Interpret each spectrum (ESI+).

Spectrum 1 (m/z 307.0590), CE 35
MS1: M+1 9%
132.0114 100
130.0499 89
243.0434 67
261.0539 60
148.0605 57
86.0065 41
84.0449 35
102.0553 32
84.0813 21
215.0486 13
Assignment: Ion C10H15N2O7S+, likely [M+H]+ of C10H14N2O7S; structure open. Class: Carboxylic acids and derivatives. RT 13.0 min.
Chance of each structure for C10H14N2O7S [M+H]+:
- O=C(O)CCC(NC(=O)C1CSC(C(=O)O)N1)C(=O)O (in silico), p=0.16
- O=C(O)CCC(NC(=O)C1NC(C(=O)O)CS1)C(=O)O (in silico), p=0.06
- none of these, p=0.78
Annotated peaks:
- 84.0449 C4H6NO+
- 84.0813 C5H10N+
- 86.0065 C3H4NS+
- 102.0553 C4H8NO2+
- 130.0499 C5H8NO3+
- 132.0114 C4H6NO2S+
- 148.0605 C5H10NO4+
- 215.0486 C8H11N2O3S+ loss of C2H4O4
- 243.0434 C9H11N2O4S+ loss of CH2O2 + H2O
- 261.0539 C9H13N2O5S+ loss of CH2O2

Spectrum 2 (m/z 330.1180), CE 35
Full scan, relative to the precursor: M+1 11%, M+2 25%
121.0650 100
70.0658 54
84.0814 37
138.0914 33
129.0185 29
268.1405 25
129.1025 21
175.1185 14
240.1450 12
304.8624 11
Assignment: Composition C14H20NO8+; not identified further. RT 13.1 min.
Chance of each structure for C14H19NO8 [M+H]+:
- O=C(O)C(O)C(O)C(O)C(O)C(=O)NCCc1ccc(O)cc1 (in silico), p=0.15
- NCCc1ccc(OC(=O)C(O)C(O)C(O)C(O)C(=O)O)cc1 (in silico), p=0.03
- none of these, p=0.82
Annotated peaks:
- 70.0658 C4H8N+
- 84.0814 C5H10N+
- 121.0650 C8H9O+
- 129.0185 C5H5O4+
- 138.0914 C8H12NO+

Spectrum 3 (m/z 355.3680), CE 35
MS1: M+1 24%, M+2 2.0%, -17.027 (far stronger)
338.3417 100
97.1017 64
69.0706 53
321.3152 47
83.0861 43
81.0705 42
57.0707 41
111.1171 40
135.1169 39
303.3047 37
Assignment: Composition C22H47N2O+; not identified further. RT 13.2 min.
Annotated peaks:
- 57.0707 C4H9+
- 69.0706 C5H9+
- 81.0705 C6H9+
- 83.0861 C6H11+
- 97.1017 C7H13+
- 111.1171 C8H15+
- 135.1169 C10H15+
- 338.3417 C22H44NO+ loss of NH3

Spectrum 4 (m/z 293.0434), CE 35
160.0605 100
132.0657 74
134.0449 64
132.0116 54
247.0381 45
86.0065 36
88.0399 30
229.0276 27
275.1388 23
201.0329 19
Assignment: Ion C9H13N2O7S+, likely [M+H]+ of C9H12N2O7S; structure open. Class: Carboxylic acids and derivatives. RT 13.3 min.
Chance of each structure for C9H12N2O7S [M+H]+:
- O=C(O)CC(NC(=O)C1CSC(C(=O)O)N1)C(=O)O (in silico), p=0.20
- none of these, p=0.80
Annotated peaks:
- 86.0065 C3H4NS+
- 88.0399 C3H6NO2+
- 132.0116 C4H6NO2S+
- 132.0657 C5H10NO3+
- 134.0449 C4H8NO4+
- 160.0605 C6H10NO4+
- 201.0329 C7H9N2O3S+ loss of C2H4O4
- 229.0276 C8H9N2O4S+ loss of CH2O2 + H2O
- 247.0381 C8H11N2O5S+ loss of CH2O2

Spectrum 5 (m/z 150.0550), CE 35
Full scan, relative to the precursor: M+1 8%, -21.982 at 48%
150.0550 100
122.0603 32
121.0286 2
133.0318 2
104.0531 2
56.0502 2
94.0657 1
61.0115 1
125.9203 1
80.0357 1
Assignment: Composition C8H8NO2+; not identified further. RT 13.4 min.
Annotated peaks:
- 94.0657 C6H8N+ loss of C2O2
- 121.0286 C7H5O2+ loss of CH3N
- 122.0603 C7H8NO+ loss of CO
- 150.0550 C8H8NO2+ precursor

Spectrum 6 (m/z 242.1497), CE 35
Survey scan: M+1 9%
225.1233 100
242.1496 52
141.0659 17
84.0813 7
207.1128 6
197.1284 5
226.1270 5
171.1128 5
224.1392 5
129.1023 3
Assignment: Ion C11H20N3O3+, likely [M+H]+ of C11H19N3O3; structure open. Class: Carboxylic acids and derivatives. RT 13.5 min.
Chance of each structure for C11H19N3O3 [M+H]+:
- CC(C)CC1NC(=O)C(CCC(N)=O)NC1=O, p=0.14
- NCCCCC1NC(=O)C2CC(O)CN2C1=O (in silico), p=0.13
- none of these, p=0.73
Annotated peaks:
- 84.0813 C5H10N+
- 141.0659 C6H9N2O2+
- 171.1128 C8H15N2O2+ loss of C3H5NO
- 197.1284 C10H17N2O2+ loss of CH3NO
- 207.1128 C11H15N2O2+ loss of H2O + NH3
- 224.1392 C11H18N3O2+ loss of H2O
- 225.1233 C11H17N2O3+ loss of NH3
- 242.1496 C11H20N3O3+ precursor

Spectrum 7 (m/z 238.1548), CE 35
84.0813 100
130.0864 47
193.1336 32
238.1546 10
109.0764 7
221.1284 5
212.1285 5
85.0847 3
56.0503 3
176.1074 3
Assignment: Best ion formula, uncertain: C12H20N3O2+. Class: Carboxylic acids and derivatives. RT 13.6 min.
Annotated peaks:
- 84.0813 C5H10N+
- 109.0764 C6H9N2+
- 130.0864 C6H12NO2+
- 193.1336 C11H17N2O+ loss of CH3NO
- 221.1284 C12H17N2O2+ loss of NH3
- 238.1546 C12H20N3O2+ precursor

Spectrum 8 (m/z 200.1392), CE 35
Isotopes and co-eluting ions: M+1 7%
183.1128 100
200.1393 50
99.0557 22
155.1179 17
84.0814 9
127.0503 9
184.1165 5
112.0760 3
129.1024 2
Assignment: Composition C9H18N3O2+; not identified further. RT 13.7 min.
Chance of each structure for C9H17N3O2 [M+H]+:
- 3-(4-aminobutyl)-6-methylpiperazine-2,5-dione, CC1NC(=O)C(CCCCN)NC1=O, p=0.42
- none of these, p=0.58
Annotated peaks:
- 84.0814 C5H10N+
- 99.0557 C4H7N2O+
- 127.0503 C5H7N2O2+ loss of C4H11N
- 155.1179 C8H15N2O+ loss of CH3NO
- 183.1128 C9H15N2O2+ loss of NH3
- 200.1393 C9H18N3O2+ precursor

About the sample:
Organism: Bacteroides thetaiotaomicron
Acquired on: Thermo Q-Exactive HF
This injection: material: microbial cells; method: HILIC-HRMS; strain: ATCC 29148; treatment: 13C-labelled inulin tracer; time: 24 h
Dataset: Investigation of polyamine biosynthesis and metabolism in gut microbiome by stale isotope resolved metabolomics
